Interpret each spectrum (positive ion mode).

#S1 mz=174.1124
[70.065] 5.99 C4H8N+
[71.049] 1.04
[72.081] 0.79
[72.937] 0.57
[79.054] 3.37 C6H7+ loss of C2H9NO3
[81.070] 0.70
[84.044] 1.53 C4H6NO+ loss of C4H10O2
[84.081] 19.52 C5H10N+ loss of C3H6O3
[85.028] 0.89
[86.060] 6.59 C4H8NO+ loss of C4H8O2
[87.044] 0.84
[90.948] 0.70
[96.081] 0.74
[97.065] 1.73 C6H9O+ loss of C2H7NO2
[108.958] 0.58
[110.096] 2.09 C7H12N+ loss of CH2O2 + H2O
[113.107] 0.94
[114.055] 35.52 C5H8NO2+ loss of C3H8O
[114.091] 4.13 C6H12NO+ loss of C2H4O2
[115.086] 0.59
[115.095] 1.33
[128.071] 9.56 C6H10NO2+ loss of C2H6O
[128.107] 29.49 C7H14NO+ loss of CH2O2
[156.102] 4.21 C8H14NO2+ loss of H2O
[156.114] 0.73
[156.138] 0.73
[157.117] 0.91
[174.112] 100.00 C8H16NO3+ precursor
Annotation: C8H16NO3+; most likely C8H15NO3 as [M+H]+. No structure assigned. Eluted at 89 s.

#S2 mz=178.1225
[88.022] 1.25
[91.054] 39.79 C7H7+ loss of C4H9NO
[95.049] 1.77
[119.049] 72.75 C8H7O+ loss of C3H9N
[122.060] 2.67
[131.974] 1.33
[132.081] 1.81
[135.031] 1.57
[136.076] 1.03
[150.055] 11.23
[150.091] 1.63
[160.076] 0.91
[172.942] 6.78
[178.123] 100.00 C11H16NO+ precursor
Annotation: Composition C11H16NO+; not identified further. Eluted at 42 s.
Structure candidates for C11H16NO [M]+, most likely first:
- [(E)-2-(4-hydroxyphenyl)ethenyl]-trimethylazanium, C[N+](C)(C)C=Cc1ccc(O)cc1 0.12
- trimethyl(phenacyl)azanium, C[N+](C)(C)CC(=O)c1ccccc1 0.10
- trimethyl-(4-methylbenzoyl)azanium, Cc1ccc(C(=O)[N+](C)(C)C)cc1 0.06
- (2-formylphenyl)methyl-trimethylazanium, C[N+](C)(C)Cc1ccccc1C=O 0.05
- not listed 0.67

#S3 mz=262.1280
[72.081] 24.08 C4H10N+
[81.034] 55.81 C5H5O+
[84.044] 50.93 C4H6NO+
[84.081] 14.48 C5H10N+
[85.029] 23.71 C4H5O2+
[87.032] 29.54
[88.039] 11.21 C3H6NO2+
[96.044] 12.05 C5H6NO+
[97.028] 78.37 C5H5O2+
[102.055] 17.10 C4H8NO2+
[114.055] 20.62 C5H8NO2+
[118.086] 11.59 C5H12NO2+
[130.050] 30.27 C5H8NO3+
[131.058] 36.69
[134.060] 30.20 C8H8NO+
[136.076] 10.25 C8H10NO+
[138.055] 11.07 C7H8NO2+
[162.055] 24.40 C9H8NO2+
[180.065] 100.00 C9H10NO3+ loss of C2H10O3
[198.076] 18.05 C9H12NO4+ loss of C2H8O2
[198.112] 15.53 C10H16NO3+ loss of CH2O2 + H2O
[208.061] 14.16
[216.087] 32.93 C9H14NO5+ loss of C2H6O
[216.123] 38.67 C10H18NO4+ loss of CH2O2
[226.071] 47.90
[244.081] 40.43
[244.118] 35.86 C11H18NO5+ loss of H2O
[262.128] 38.62 C11H20NO6+ precursor
Annotation: Composition C11H20NO6+; not identified further. Eluted at 87 s.

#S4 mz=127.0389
[71.049] 12.23 C4H7O+ loss of C2O2
[81.034] 18.20 C5H5O+ loss of CH2O2
[81.070] 1.39
[83.013] 1.72 C4H3O2+ loss of C2H4O
[83.049] 1.82 C5H7O+ loss of CO2
[84.960] 0.74
[84.992] 1.01
[85.028] 2.27 C4H5O2+ loss of C2H2O
[85.945] 0.79
[97.028] 0.73
[99.044] 17.92 C5H7O2+ loss of CO
[103.956] 0.98
[109.028] 26.15 C6H5O2+ loss of H2O
[110.024] 0.66
[127.039] 100.00 C6H7O3+ precursor
Annotation: Composition C6H7O3+; not identified further. Eluted at 41 s.

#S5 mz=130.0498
[84.044] 100.00 C4H6NO+ loss of CH2O2
[84.081] 41.46
[85.028] 1.26
[102.055] 1.07
[130.050] 12.31 C5H8NO3+ precursor
Annotation: Composition C5H8NO3+; not identified further. Possibly formed in the source. Eluted at 73 s.

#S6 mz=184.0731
[71.073] 4.36
[86.096] 73.97 C5H12N+ loss of H3PO4
[98.984] 7.78 H4O4P+ loss of C5H11N
[104.107] 3.26 C5H14NO+ choline
[125.000] 62.74 C2H6O4P+ loss of C3H9N
[184.073] 100.00 C5H15NO4P+ precursor
Annotation: [M]+ of Phosphocholine (C5H15NO4P); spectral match. C[N+](C)(C)CCOP(=O)(O)O. (Organic nitrogen compounds / Organonitrogen compounds). Eluted at 66 s.

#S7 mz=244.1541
[81.034] 1.48 C5H5O+
[82.065] 0.91 C5H8N+
[84.045] 0.53
[84.081] 5.98 C5H10N+
[93.070] 1.63 C7H9+
[96.081] 3.53 C6H10N+
[97.028] 2.26 C5H5O2+
[110.096] 2.20 C7H12N+
[117.054] 0.68
[122.096] 0.64
[124.112] 9.35 C8H14N+
[126.091] 1.27 C7H12NO+
[134.060] 0.73
[140.107] 4.98 C8H14NO+
[166.123] 3.39 C10H16NO+ loss of C2H6O3
[180.066] 2.26
[184.133] 4.70 C10H18NO2+ loss of C2H4O2
[186.112] 20.74 C9H16NO3+ loss of C3H6O
[198.113] 1.19 C10H16NO3+ loss of C2H6O
[208.134] 1.16 C12H18NO2+ loss of 2 H2O
[226.072] 0.81
[226.144] 11.27 C12H20NO3+ loss of H2O
[244.154] 100.00 C12H22NO4+ precursor
Annotation: Composition C12H22NO4+; not identified further. Eluted at 86 s.

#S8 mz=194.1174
[72.937] 2.82
[87.044] 1.27
[90.948] 2.51
[98.060] 2.88
[107.049] 11.07 C7H7O+ loss of C4H9NO
[108.044] 1.51
[110.060] 1.27
[113.964] 5.16
[121.065] 1.50
[131.974] 4.50
[135.044] 95.36 C8H7O2+ loss of C3H9N
[138.055] 1.58
[148.076] 3.79
[149.060] 2.26
[152.070] 5.19 C8H10NO2+ loss of C3H6
[166.086] 3.70
[170.973] 2.01
[176.071] 2.41
[176.107] 1.70
[184.957] 2.05
[188.924] 4.40
[194.117] 100.00 C11H16NO2+ precursor
Annotation: Composition C11H16NO2+; not identified further. Eluted at 34 s.

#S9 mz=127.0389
[71.049] 8.72 C4H7O+ loss of C2O2
[81.034] 71.92 C5H5O+ loss of CH2O2
[83.013] 3.99
[85.029] 4.19 C4H5O2+ loss of C2H2O
[97.028] 6.48 C5H5O2+ loss of CH2O
[98.036] 1.46
[99.044] 14.59 C5H7O2+ loss of CO
[109.028] 100.00 C6H5O2+ loss of H2O
[127.039] 35.89 C6H7O3+ precursor
Annotation: Composition C6H7O3+; not identified further. Eluted at 71 s.

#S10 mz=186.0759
[70.065] 5.70 C4H8N+
[80.050] 2.19
[84.044] 31.81 C4H6NO+
[84.960] 4.79
[85.028] 63.96 C4H5O2+
[90.948] 2.40
[96.044] 7.92 C5H6NO+ loss of C3H6O3
[97.028] 4.79 C5H5O2+ loss of C3H7NO2
[98.060] 14.26 C5H8NO+ loss of C3H4O3
[99.044] 2.54
[108.045] 2.57
[112.076] 8.70 C6H10NO+ loss of C2H2O3
[113.047] 3.81
[114.055] 100.00 C5H8NO2+ loss of C3H4O2
[122.060] 4.07 C7H8NO+ loss of CH2O2 + H2O
[124.039] 4.46 C6H6NO2+ loss of C2H6O2
[126.055] 71.88 C6H8NO2+ loss of C2H4O2
[127.039] 7.38 C6H7O3+ loss of C2H5NO
[138.055] 10.97 C7H8NO2+ loss of CH4O2
[140.071] 11.98 C7H10NO2+ loss of CH2O2
[140.107] 9.72
[144.065] 22.90 C6H10NO3+ loss of C2H2O
[145.049] 4.44 C6H9O4+ loss of C2H3N
[158.118] 4.37
[163.018] 5.14
[168.066] 11.32 C8H10NO3+ loss of H2O
[168.102] 8.67
[186.076] 47.34 C8H12NO4+ precursor
Annotation: Composition C8H12NO4+; not identified further. Eluted at 45 s.

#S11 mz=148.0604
[84.045] 100.00 C4H6NO+ loss of CH2O2 + H2O
[85.028] 1.91
[102.055] 24.40 C4H8NO2+ loss of CH2O2
[130.050] 17.81 C5H8NO3+ loss of H2O
[148.060] 3.78 C5H10NO4+ precursor
Annotation: glutamic acid, NC(CCC(=O)O)C(=O)O; C5H9NO4, [M+H]+. No standard was run. Class: Carboxylic acids and derivatives. Eluted at 77 s.
Structure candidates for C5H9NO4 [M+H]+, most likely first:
- glutamic acid, NC(CCC(=O)O)C(=O)O 0.94
- not listed 0.06

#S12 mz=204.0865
[81.034] 6.37 C5H5O+
[84.045] 100.00 C4H6NO+
[84.960] 5.96
[85.028] 40.43 C4H5O2+
[96.044] 42.80 C5H6NO+
[97.028] 41.14 C5H5O2+
[98.060] 15.45 C5H8NO+
[99.044] 13.28 C5H7O2+
[105.069] 3.95
[109.029] 6.75 C6H5O2+ loss of C2H9NO3
[110.060] 14.79 C6H8NO+ loss of C2H6O4
[114.055] 81.15 C5H8NO2+ loss of C3H6O3
[126.055] 90.62 C6H8NO2+ loss of C2H6O3
[127.039] 14.25 C6H7O3+ loss of C2H7NO2
[138.055] 66.80 C7H8NO2+ loss of CH6O3
[144.066] 25.85 C6H10NO3+ loss of C2H4O2
[145.049] 14.12 C6H9O4+ loss of C2H5NO
[156.065] 8.14 C7H10NO3+ loss of CH4O2
[162.076] 4.03 C6H12NO4+ loss of C2H2O
[168.066] 18.19 C8H10NO3+ loss of 2 H2O
[171.028] 4.90
[176.070] 6.03
[176.107] 7.62
[177.193] 3.91
[181.010] 33.25
[186.059] 4.67
[186.076] 21.37 C8H12NO4+ loss of H2O
[204.086] 89.99 C8H14NO5+ precursor
Annotation: Composition C8H14NO5+; not identified further. Eluted at 38 s.

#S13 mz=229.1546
[70.065] 14.54 C4H8N+
[72.081] 9.06 C4H10N+
[73.084] 1.64
[83.049] 4.74 C5H7O+
[84.053] 1.13
[84.081] 0.58
[96.081] 0.59
[112.076] 0.71
[114.055] 2.52 C5H8NO2+
[114.091] 1.23 C6H12NO+
[124.076] 2.36 C7H10NO+
[126.091] 0.71
[140.107] 15.77 C8H14NO+ loss of C3H7NO2
[141.111] 7.08
[142.086] 24.21 C7H12NO2+ loss of C4H9NO
[155.054] 0.94
[157.134] 1.69 C8H17N2O+ loss of C3H4O2
[158.137] 0.74
[170.081] 1.61 C8H12NO3+ loss of C3H9N
[211.181] 2.11
[212.184] 2.49
[229.155] 100.00 C11H21N2O3+ precursor
Annotation: Composition C11H21N2O3+; not identified further. Eluted at 74 s.

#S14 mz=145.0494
[71.013] 1.25
[71.049] 25.90 C4H7O+ loss of C2H2O3
[81.034] 9.16 C5H5O+ loss of CH2O2 + H2O
[83.013] 3.28
[85.028] 7.72 C4H5O2+ loss of C2H4O2
[97.008] 1.20
[99.044] 100.00 C5H7O2+ loss of CH2O2
[101.023] 1.63
[117.070] 1.24
[121.966] 4.70
[122.019] 6.84
[127.039] 21.81 C6H7O3+ loss of H2O
[145.050] 17.38 C6H9O4+ precursor
Annotation: Composition C6H9O4+; not identified further. Eluted at 41 s.

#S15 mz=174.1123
[70.065] 0.87 C4H8N+
[79.054] 4.16
[81.070] 0.95
[84.081] 22.49 C5H10N+ loss of C3H6O3
[97.065] 2.03
[98.060] 1.77
[116.071] 2.22 C5H10NO2+ loss of C3H6O
[128.071] 1.39 C6H10NO2+ loss of C2H6O
[128.107] 28.25 C7H14NO+ loss of CH2O2
[142.086] 1.08 C7H12NO2+ loss of CH4O
[156.102] 0.70 C8H14NO2+ loss of H2O
[174.113] 100.00 C8H16NO3+ precursor
Annotation: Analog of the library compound (O=C(O)C1CCCN1CC(O)C(O)CO); mass difference -46.0055, -CH2O2. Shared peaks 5, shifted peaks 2. So [M+H]+ of C8H15NO3. The link is tentative. Eluted at 67 s.

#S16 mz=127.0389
[71.049] 13.00 C4H7O+ loss of C2O2
[81.034] 33.03 C5H5O+ loss of CH2O2
[81.070] 1.37
[83.013] 2.22 C4H3O2+ loss of C2H4O
[83.049] 4.29 C5H7O+ loss of CO2
[84.081] 1.06
[84.960] 1.25
[85.029] 3.39 C4H5O2+ loss of C2H2O
[88.969] 1.50
[97.028] 3.42 C5H5O2+ loss of CH2O
[99.003] 0.76
[99.044] 18.79 C5H7O2+ loss of CO
[100.024] 1.29
[109.028] 48.10 C6H5O2+ loss of H2O
[110.024] 1.55
[113.019] 0.94
[116.972] 0.82
[127.039] 100.00 C6H7O3+ precursor
Annotation: Composition C6H7O3+; not identified further. Eluted at 81 s.

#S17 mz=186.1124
[82.065] 10.46 C5H8N+
[84.045] 2.13
[84.081] 77.20 C5H10N+
[85.028] 2.37
[85.084] 1.07
[91.054] 1.90
[93.070] 2.03
[94.065] 1.47
[98.060] 1.00
[98.096] 1.47
[108.081] 4.62 C7H10N+ loss of C2H6O3
[109.089] 1.85
[111.044] 1.33
[114.055] 3.13 C5H8NO2+ loss of C4H8O
[119.049] 1.15
[122.096] 3.99 C8H12N+ loss of CH2O2 + H2O
[124.112] 1.12
[126.055] 3.18 C6H8NO2+ loss of C3H8O
[126.091] 22.63 C7H12NO+ loss of C2H4O2
[127.075] 0.92
[129.055] 1.41
[144.065] 1.01
[150.091] 2.98
[168.102] 6.05 C9H14NO2+ loss of H2O
[168.138] 1.23
[186.112] 100.00 C9H16NO3+ precursor
Annotation: Composition C9H16NO3+; not identified further. Eluted at 62 s.

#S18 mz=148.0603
[84.045] 100.00 C4H6NO+ loss of CH2O2 + H2O
[85.029] 2.08
[102.055] 23.08 C4H8NO2+ loss of CH2O2
[130.050] 18.21 C5H8NO3+ loss of H2O
[148.060] 3.69 C5H10NO4+ precursor
Annotation: glutamic acid, NC(CCC(=O)O)C(=O)O; C5H9NO4, [M+H]+. No standard was run. Class: Carboxylic acids and derivatives. Eluted at 86 s.
Structure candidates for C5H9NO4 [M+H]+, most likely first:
- glutamic acid, NC(CCC(=O)O)C(=O)O 0.94
- not listed 0.06

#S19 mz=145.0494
[71.013] 1.67
[71.049] 26.10 C4H7O+ loss of C2H2O3
[79.054] 1.75
[81.034] 9.29 C5H5O+ loss of CH2O2 + H2O
[81.070] 2.04
[82.073] 2.47
[83.013] 4.21 C4H3O2+ loss of C2H6O2
[85.028] 8.64 C4H5O2+ loss of C2H4O2
[85.065] 1.90
[86.060] 6.20
[87.044] 1.07
[97.028] 1.44
[99.044] 100.00 C5H7O2+ loss of CH2O2
[100.076] 1.61
[101.023] 2.01
[110.068] 3.05
[117.070] 1.16
[121.966] 1.60
[122.019] 2.79
[127.039] 21.46 C6H7O3+ loss of H2O
[127.095] 1.49
[128.070] 2.02
[128.079] 3.91
[145.050] 16.59 C6H9O4+ precursor
Annotation: Composition C6H9O4+; not identified further. Eluted at 62 s.

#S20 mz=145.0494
[71.013] 1.73
[71.049] 27.59 C4H7O+ loss of C2H2O3
[81.034] 10.85 C5H5O+ loss of CH2O2 + H2O
[83.013] 3.96
[84.081] 2.34
[85.028] 16.85 C4H5O2+ loss of C2H4O2
[85.084] 1.36
[97.008] 1.77
[97.028] 3.70
[99.044] 100.00 C5H7O2+ loss of CH2O2
[100.076] 1.09
[101.023] 1.60
[109.028] 1.18
[115.039] 1.04
[116.966] 2.50
[117.070] 1.45
[121.966] 6.93
[122.019] 8.86
[127.039] 23.55 C6H7O3+ loss of H2O
[128.951] 2.77
[130.982] 7.24
[145.050] 17.82 C6H9O4+ precursor
Annotation: Composition C6H9O4+; not identified further. Eluted at 89 s.

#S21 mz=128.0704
[70.065] 1.64
[71.050] 1.90
[72.045] 1.24
[72.053] 2.57
[72.081] 1.26
[80.050] 6.16 C5H6N+ loss of CH4O2
[82.037] 4.24
[82.065] 68.55 C5H8N+ loss of CH2O2
[83.049] 4.26 C5H7O+ loss of CH3NO
[84.045] 2.76 C4H6NO+ loss of C2H4O
[84.081] 1.74
[85.028] 1.36
[86.060] 4.03 C4H8NO+ loss of C2H2O
[86.993] 3.18
[100.024] 14.99
[100.047] 3.99
[100.076] 21.35 C5H10NO+ loss of CO
[105.003] 18.99
[105.955] 2.38
[110.032] 8.57
[110.060] 27.37 C6H8NO+ loss of H2O
[110.097] 1.65
[111.044] 3.35 C6H7O2+ loss of NH3
[116.972] 1.31
[118.035] 6.46
[123.014] 3.85
[123.966] 3.91
[128.071] 100.00 C6H10NO2+ precursor
Annotation: Composition C6H10NO2+; not identified further. Eluted at 44 s.

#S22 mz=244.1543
[82.065] 2.34 C5H8N+
[84.081] 15.20 C5H10N+
[91.054] 0.67
[93.070] 1.42
[96.081] 3.00 C6H10N+
[110.096] 1.53
[117.055] 0.85
[122.096] 1.01
[124.112] 7.79 C8H14N+
[126.091] 3.37 C7H12NO+
[140.107] 5.51 C8H14NO+
[166.123] 2.62 C10H16NO+ loss of C2H6O3
[168.103] 1.21
[182.155] 0.88
[184.133] 4.63 C10H18NO2+ loss of C2H4O2
[186.113] 54.88 C9H16NO3+ loss of C3H6O
[198.112] 1.14
[208.134] 0.69
[226.144] 9.88 C12H20NO3+ loss of H2O
[244.154] 100.00 C12H22NO4+ precursor
Annotation: Composition C12H22NO4+; not identified further. Eluted at 77 s.

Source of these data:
Organism or sample type: Solanum lycopersicum
MS platform: Q Exactive
Study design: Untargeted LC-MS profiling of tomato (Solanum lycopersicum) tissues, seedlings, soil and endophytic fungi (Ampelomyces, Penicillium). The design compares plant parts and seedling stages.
Material: Roots
Method: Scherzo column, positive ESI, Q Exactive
Extract: methanol-water (1:1)
Title: Tomato Endophyte Positive Mode
MassIVE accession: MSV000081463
